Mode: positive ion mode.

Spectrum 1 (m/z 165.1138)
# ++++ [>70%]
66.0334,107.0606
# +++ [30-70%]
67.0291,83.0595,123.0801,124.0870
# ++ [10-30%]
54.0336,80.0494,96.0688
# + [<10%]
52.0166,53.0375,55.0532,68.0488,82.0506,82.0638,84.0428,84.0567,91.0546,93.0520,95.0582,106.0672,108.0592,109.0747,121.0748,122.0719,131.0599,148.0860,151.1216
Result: Ion formula C8H13N4+; adduct and structure open. It comes off at 73 s.
Peaks:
148.0860 C8H10N3+ loss of NH3
124.0870 C6H10N3+ loss of C2H3N
122.0719 C6H8N3+ loss of C2H5N
121.0748 C7H9N2+ loss of CH4N2
107.0606 C6H7N2+ loss of C2H6N2
83.0595 C4H7N2+ loss of C4H6N2
80.0494 C5H6N+ loss of C3H7N3
68.0488 C4H6N+ loss of C4H7N3
67.0291 C3H3N2+ loss of C5H10N2
66.0334 C4H4N+ loss of C4H9N3
55.0532 C4H7+ loss of C4H6N4
54.0336 C3H4N+ loss of C5H9N3
53.0375 C4H5+ loss of C4H8N4

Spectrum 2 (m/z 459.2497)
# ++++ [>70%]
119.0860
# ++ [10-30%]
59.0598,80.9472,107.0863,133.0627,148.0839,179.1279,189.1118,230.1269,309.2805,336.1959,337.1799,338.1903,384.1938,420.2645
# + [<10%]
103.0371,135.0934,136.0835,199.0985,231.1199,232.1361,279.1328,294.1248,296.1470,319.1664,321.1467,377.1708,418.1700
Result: Not annotated. It comes off at 51 s.

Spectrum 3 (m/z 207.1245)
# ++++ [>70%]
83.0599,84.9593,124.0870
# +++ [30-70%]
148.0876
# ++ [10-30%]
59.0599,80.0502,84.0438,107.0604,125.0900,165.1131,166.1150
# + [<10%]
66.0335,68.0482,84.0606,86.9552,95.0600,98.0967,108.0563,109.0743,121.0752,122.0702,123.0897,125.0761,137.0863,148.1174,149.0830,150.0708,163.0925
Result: Ion formula C10H15N4O+; adduct and structure open. It comes off at 74 s.
Peaks:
165.1131 C8H13N4+ loss of C2H2O
124.0870 C6H10N3+ loss of C4H5NO
122.0702 C6H8N3+ loss of C4H7NO
121.0752 C7H9N2+ loss of C3H6N2O
108.0563 C5H6N3+ loss of C5H9NO
107.0604 C6H7N2+ loss of C4H8N2O
98.0967 C6H12N+ loss of C4H3N3O
95.0600 C5H7N2+ loss of C5H8N2O
84.0438 C4H6NO+ loss of C6H9N3
83.0599 C4H7N2+ loss of C6H8N2O
80.0502 C5H6N+ loss of C5H9N3O
66.0335 C4H4N+ loss of C6H11N3O
59.0599 C2H7N2+ loss of C8H8N2O

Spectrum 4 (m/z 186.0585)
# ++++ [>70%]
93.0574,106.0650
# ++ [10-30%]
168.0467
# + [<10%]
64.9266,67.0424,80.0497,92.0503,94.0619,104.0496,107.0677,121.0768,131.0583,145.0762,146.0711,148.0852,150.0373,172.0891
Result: C8H12NO2S+; most likely C8H11NO2S as [M+H]+. No structure assigned. Class: Pyridines and derivatives. It comes off at 58 s.
Peaks:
168.0467 C8H10NOS+ loss of H2O
150.0373 C8H8NS+ loss of 2 H2O
106.0650 C7H8N+ loss of CH4O2S
104.0496 C7H6N+ loss of CH6O2S
93.0574 C6H7N+•
80.0497 C5H6N+ loss of C3H6O2S

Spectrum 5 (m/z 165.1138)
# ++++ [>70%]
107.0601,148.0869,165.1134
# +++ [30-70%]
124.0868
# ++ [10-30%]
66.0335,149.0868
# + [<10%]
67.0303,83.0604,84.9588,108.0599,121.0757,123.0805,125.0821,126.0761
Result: Ion formula C8H13N4+; adduct and structure open. It comes off at 71 s.
Peaks:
165.1134 precursor
148.0869 C8H10N3+ loss of NH3
125.0821 C5H9N4+ loss of C3H4
124.0868 C6H10N3+ loss of C2H3N
121.0757 C7H9N2+ loss of CH4N2
107.0601 C6H7N2+ loss of C2H6N2
83.0604 C4H7N2+ loss of C4H6N2
66.0335 C4H4N+ loss of C4H9N3

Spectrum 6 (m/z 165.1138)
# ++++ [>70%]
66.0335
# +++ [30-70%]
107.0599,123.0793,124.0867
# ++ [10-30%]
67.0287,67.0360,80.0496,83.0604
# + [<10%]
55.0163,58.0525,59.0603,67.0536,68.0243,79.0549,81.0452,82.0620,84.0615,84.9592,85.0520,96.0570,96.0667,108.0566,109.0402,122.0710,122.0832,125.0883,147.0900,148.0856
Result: Ion formula C8H13N4+; adduct and structure open. It comes off at 38 s.
Peaks:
124.0867 C6H10N3+ loss of C2H3N
123.0793 C6H9N3+•
122.0710 C6H8N3+ loss of C2H5N
107.0599 C6H7N2+ loss of C2H6N2
83.0604 C4H7N2+ loss of C4H6N2
80.0496 C5H6N+ loss of C3H7N3
79.0549 C6H7+ loss of C2H6N4
67.0536 C5H7+ loss of C3H6N4
67.0287 C3H3N2+ loss of C5H10N2
66.0335 C4H4N+ loss of C4H9N3

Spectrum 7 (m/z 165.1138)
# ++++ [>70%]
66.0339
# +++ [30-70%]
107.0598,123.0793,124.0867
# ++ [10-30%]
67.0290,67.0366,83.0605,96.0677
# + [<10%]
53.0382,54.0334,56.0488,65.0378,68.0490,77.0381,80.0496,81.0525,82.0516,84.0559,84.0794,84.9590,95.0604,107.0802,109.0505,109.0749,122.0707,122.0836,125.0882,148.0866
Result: Ion formula C8H13N4+; adduct and structure open. It comes off at 40 s.
Peaks:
148.0866 C8H10N3+ loss of NH3
124.0867 C6H10N3+ loss of C2H3N
123.0793 C6H9N3+•
122.0707 C6H8N3+ loss of C2H5N
109.0505 C4H5N4+ loss of C4H8
107.0598 C6H7N2+ loss of C2H6N2
95.0604 C5H7N2+ loss of C3H6N2
83.0605 C4H7N2+ loss of C4H6N2
80.0496 C5H6N+ loss of C3H7N3
68.0490 C4H6N+ loss of C4H7N3
67.0290 C3H3N2+ loss of C5H10N2
66.0339 C4H4N+ loss of C4H9N3
56.0488 C3H6N+ loss of C5H7N3
53.0382 C4H5+ loss of C4H8N4

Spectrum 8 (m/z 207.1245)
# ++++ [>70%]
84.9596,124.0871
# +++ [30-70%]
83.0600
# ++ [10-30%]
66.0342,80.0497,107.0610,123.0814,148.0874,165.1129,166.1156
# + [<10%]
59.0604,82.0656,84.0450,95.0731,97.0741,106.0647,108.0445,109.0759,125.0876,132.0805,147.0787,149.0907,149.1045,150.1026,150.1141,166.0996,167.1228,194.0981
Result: Ion formula C10H15N4O+; adduct and structure open. It comes off at 38 s.
Peaks:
165.1129 C8H13N4+ loss of C2H2O
150.1026 C8H12N3+ loss of C2H3NO
148.0874 C8H10N3+ loss of C2H5NO
124.0871 C6H10N3+ loss of C4H5NO
107.0610 C6H7N2+ loss of C4H8N2O
106.0647 C7H8N+ loss of C3H7N3O
84.0450 C4H6NO+ loss of C6H9N3
83.0600 C4H7N2+ loss of C6H8N2O
82.0656 C5H8N+ loss of C5H7N3O
80.0497 C5H6N+ loss of C5H9N3O
66.0342 C4H4N+ loss of C6H11N3O

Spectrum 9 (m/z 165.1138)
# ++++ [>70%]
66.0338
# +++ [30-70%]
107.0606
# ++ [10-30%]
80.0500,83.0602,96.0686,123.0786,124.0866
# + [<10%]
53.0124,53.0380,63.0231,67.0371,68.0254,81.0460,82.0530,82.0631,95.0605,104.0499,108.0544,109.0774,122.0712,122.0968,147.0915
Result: Ion formula C8H13N4+; adduct and structure open. It comes off at 72 s.
Peaks:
124.0866 C6H10N3+ loss of C2H3N
123.0786 C6H9N3+•
107.0606 C6H7N2+ loss of C2H6N2
83.0602 C4H7N2+ loss of C4H6N2
80.0500 C5H6N+ loss of C3H7N3
66.0338 C4H4N+ loss of C4H9N3

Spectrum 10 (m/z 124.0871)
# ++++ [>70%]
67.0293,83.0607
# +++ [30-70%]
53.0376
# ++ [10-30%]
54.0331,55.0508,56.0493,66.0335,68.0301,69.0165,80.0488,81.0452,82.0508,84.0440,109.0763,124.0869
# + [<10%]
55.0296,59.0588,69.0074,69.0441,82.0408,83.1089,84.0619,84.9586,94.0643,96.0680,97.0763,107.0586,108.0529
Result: Ion formula C6H10N3+; adduct and structure open. Class: Diazines. Possibly formed in the source. It comes off at 53 s.
Peaks:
124.0869 precursor
97.0763 C5H9N2+ loss of HCN
83.0607 C4H7N2+ loss of C2H3N
81.0452 C4H5N2+ loss of C2H5N
80.0488 C5H6N+ loss of CH4N2
69.0441 C3H5N2+ loss of C3H5N
67.0293 C3H3N2+ loss of C3H7N
66.0335 C4H4N+ loss of C2H6N2
56.0493 C3H6N+ loss of C3H4N2
55.0296 C2H3N2+ loss of C4H7N
54.0331 C3H4N+ loss of C3H6N2
53.0376 C4H5+ loss of C2H5N3

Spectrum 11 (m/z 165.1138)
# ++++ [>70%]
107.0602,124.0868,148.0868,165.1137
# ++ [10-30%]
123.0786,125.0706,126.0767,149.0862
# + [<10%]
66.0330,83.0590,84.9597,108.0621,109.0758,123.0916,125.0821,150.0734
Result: Ion formula C8H13N4+; adduct and structure open. It comes off at 40 s.
Peaks:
165.1137 precursor
148.0868 C8H10N3+ loss of NH3
125.0821 C5H9N4+ loss of C3H4
124.0868 C6H10N3+ loss of C2H3N
123.0916 C7H11N2+ loss of CH2N2
123.0786 C6H9N3+•
109.0758 C6H9N2+ loss of C2H4N2
107.0602 C6H7N2+ loss of C2H6N2
66.0330 C4H4N+ loss of C4H9N3

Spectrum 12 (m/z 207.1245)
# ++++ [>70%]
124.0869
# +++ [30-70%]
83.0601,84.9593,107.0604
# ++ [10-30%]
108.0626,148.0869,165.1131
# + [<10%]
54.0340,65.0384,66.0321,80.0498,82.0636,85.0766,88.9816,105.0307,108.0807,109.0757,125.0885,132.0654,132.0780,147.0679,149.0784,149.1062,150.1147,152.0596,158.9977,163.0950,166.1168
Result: Ion formula C10H15N4O+; adduct and structure open. It comes off at 76 s.
Peaks:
165.1131 C8H13N4+ loss of C2H2O
148.0869 C8H10N3+ loss of C2H5NO
124.0869 C6H10N3+ loss of C4H5NO
108.0807 C7H10N+ loss of C3H5N3O
107.0604 C6H7N2+ loss of C4H8N2O
83.0601 C4H7N2+ loss of C6H8N2O
80.0498 C5H6N+ loss of C5H9N3O
65.0384 C5H5+ loss of C5H10N4O
54.0340 C3H4N+ loss of C7H11N3O

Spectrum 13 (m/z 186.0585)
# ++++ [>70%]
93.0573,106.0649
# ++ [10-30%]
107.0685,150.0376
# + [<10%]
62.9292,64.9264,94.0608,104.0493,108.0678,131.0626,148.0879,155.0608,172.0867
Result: C8H12NO2S+; most likely C8H11NO2S as [M+H]+. No structure assigned. Class: Pyridines and derivatives. It comes off at 56 s.
Peaks:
150.0376 C8H8NS+ loss of 2 H2O
106.0649 C7H8N+ loss of CH4O2S
93.0573 C6H7N+•

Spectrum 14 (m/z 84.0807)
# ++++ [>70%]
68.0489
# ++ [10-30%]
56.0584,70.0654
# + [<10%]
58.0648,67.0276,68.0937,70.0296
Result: Ion formula C5H10N+; adduct and structure open. It comes off at 60 s.
Peaks:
70.0654 C4H8N+ loss of CH2
68.0489 C4H6N+ loss of CH4
58.0648 C3H8N+ loss of C2H2

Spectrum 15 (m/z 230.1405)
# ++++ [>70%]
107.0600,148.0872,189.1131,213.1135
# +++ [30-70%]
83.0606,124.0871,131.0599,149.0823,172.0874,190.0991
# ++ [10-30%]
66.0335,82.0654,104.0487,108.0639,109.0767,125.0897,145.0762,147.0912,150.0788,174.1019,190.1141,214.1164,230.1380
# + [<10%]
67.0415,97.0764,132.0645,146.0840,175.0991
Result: Ion formula C12H16N5+; adduct and structure open. It comes off at 55 s.
Peaks:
230.1380 precursor
213.1135 C12H13N4+ loss of NH3
189.1131 C10H13N4+ loss of C2H3N
174.1019 C10H12N3+ loss of C2H4N2
172.0874 C10H10N3+ loss of C2H6N2
149.0823 C7H9N4+ loss of C5H7N
148.0872 C8H10N3+ loss of C4H6N2
147.0912 C9H11N2+ loss of C3H5N3
145.0762 C9H9N2+ loss of C3H7N3
131.0599 C8H7N2+ loss of C4H9N3
124.0871 C6H10N3+ loss of C6H6N2
109.0767 C6H9N2+ loss of C6H7N3
107.0600 C6H7N2+ loss of C6H9N3
104.0487 C7H6N+ loss of C5H10N4
97.0764 C5H9N2+ loss of C7H7N3
83.0606 C4H7N2+ loss of C8H9N3
82.0654 C5H8N+ loss of C7H8N4
66.0335 C4H4N+ loss of C8H12N4

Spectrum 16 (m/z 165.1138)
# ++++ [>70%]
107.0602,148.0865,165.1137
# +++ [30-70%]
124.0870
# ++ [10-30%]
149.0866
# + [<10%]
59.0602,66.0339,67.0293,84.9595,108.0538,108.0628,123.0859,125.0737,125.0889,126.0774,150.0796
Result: Ion formula C8H13N4+; adduct and structure open. It comes off at 73 s.
Peaks:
165.1137 precursor
148.0865 C8H10N3+ loss of NH3
124.0870 C6H10N3+ loss of C2H3N
107.0602 C6H7N2+ loss of C2H6N2
67.0293 C3H3N2+ loss of C5H10N2
66.0339 C4H4N+ loss of C4H9N3
59.0602 C2H7N2+ loss of C6H6N2

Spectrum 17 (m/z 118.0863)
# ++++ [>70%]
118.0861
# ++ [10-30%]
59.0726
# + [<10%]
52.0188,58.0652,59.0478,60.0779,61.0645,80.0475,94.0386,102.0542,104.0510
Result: Ion formula C5H12NO2+; adduct and structure open. It comes off at 71 s.
Peaks:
118.0861 precursor
102.0542 C4H8NO2+ loss of CH4
58.0652 C3H8N+ loss of C2H4O2
52.0188 C3H2N+ loss of C2H10O2
Ranked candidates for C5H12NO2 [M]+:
methoxycarbonyl(trimethyl)azanium, COC(=O)[N+](C)(C)C: 0.24
C[N+](C)(C)COC=O (in silico): 0.04
not listed: 0.72

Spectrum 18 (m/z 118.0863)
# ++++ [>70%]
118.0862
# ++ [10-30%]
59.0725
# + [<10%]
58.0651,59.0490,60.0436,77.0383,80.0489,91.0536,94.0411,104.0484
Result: Ion formula C5H12NO2+; adduct and structure open. It comes off at 69 s.
Peaks:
118.0862 precursor
60.0436 C2H6NO+ loss of C3H6O
59.0490 C3H7O+ loss of C2H5NO
58.0651 C3H8N+ loss of C2H4O2
Ranked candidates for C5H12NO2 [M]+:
methoxycarbonyl(trimethyl)azanium, COC(=O)[N+](C)(C)C: 0.25
C[N+](C)(C)COC=O (in silico): 0.04
not listed: 0.71

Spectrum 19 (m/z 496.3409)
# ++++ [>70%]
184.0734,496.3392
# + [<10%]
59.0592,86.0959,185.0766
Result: Ion formula C24H51NO7P+; adduct and structure open. Class: Glycerophospholipids. It comes off at 81 s.
Peaks:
496.3392 precursor
184.0734 C5H15NO4P+

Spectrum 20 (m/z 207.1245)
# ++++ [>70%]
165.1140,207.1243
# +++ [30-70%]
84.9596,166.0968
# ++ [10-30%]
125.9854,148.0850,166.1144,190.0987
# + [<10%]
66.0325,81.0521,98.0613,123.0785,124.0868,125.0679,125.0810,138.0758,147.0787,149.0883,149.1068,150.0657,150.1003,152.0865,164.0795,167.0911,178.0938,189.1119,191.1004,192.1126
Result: Ion formula C10H15N4O+; adduct and structure open. It comes off at 75 s.
Peaks:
207.1243 precursor
166.0968 C8H12N3O+ loss of C2H3N
165.1140 C8H13N4+ loss of C2H2O
150.0657 C7H8N3O+ loss of C3H7N
149.1068 C9H13N2+ loss of CH2N2O
125.0810 C5H9N4+ loss of C5H6O
124.0868 C6H10N3+ loss of C4H5NO

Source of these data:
Method: lipidomics CSH positive MS/MS
Run type: pooled QC
Project: Metabolomics Workbench ST000354 - GNPS - Metabolite comparison of mouse gastric tissue and glands
